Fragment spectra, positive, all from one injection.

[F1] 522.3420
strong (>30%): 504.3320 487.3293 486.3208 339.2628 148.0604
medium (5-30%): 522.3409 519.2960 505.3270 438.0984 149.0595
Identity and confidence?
Ion formula C29H48NO7+; adduct and structure open. Confidence 0.98. Eluted at 269 s.

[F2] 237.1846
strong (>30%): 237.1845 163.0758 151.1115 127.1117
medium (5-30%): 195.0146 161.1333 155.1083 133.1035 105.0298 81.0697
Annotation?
Ion formula C15H25O2+; adduct and structure open. Confidence 0.99. Eluted at 278 s.

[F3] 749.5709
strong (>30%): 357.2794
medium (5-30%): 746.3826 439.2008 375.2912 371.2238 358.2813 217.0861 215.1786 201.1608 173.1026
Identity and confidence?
Ion formula C48H77O6+; adduct and structure open. Confidence 0.96. Eluted at 280 s.

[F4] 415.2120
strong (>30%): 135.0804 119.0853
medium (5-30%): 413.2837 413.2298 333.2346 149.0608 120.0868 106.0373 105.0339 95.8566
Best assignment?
Ion formula C24H31O6+; adduct and structure open. Confidence 0.95. Eluted at 305 s.
Structure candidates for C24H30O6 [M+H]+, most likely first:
Dimethyldibenzylidene sorbitol, Cc1ccc(C2OC3COC(c4ccc(C)c(C)c4)OC3C(C(O)CO)O2)cc1C, p=14%
other, p=86%

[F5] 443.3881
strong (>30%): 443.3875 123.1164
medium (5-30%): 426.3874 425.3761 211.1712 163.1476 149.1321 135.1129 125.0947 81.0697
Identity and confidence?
Peaks explained: 425.3761 C30H49O+, 163.1476 C12H19+, 149.1321 C11H17+, 123.1164 C9H15+. Ion formula C30H51O2+; adduct and structure open. Class: Prenol lipids. Confidence 1.00. Eluted at 498 s.

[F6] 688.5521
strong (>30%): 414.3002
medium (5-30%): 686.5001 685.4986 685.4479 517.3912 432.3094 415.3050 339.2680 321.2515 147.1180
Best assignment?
Fragments: 414.3002 C26H40NO3+, 339.2680 C24H35O+. Ion formula C42H74NO6+; adduct and structure open. Class: Steroids and steroid derivatives. Confidence 0.91. Eluted at 529 s.

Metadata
Sample origin: Homo sapiens
Instrument: maXis
Study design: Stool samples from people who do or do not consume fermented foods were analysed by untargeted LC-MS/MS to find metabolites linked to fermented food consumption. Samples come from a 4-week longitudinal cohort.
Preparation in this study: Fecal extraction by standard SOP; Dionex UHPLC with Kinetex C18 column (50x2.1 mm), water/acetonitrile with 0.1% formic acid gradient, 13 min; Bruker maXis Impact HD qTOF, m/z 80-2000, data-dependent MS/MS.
Run details: material: feces
Dataset: Danone fermentation study
Tags: fecal, fermentation, fermented foods
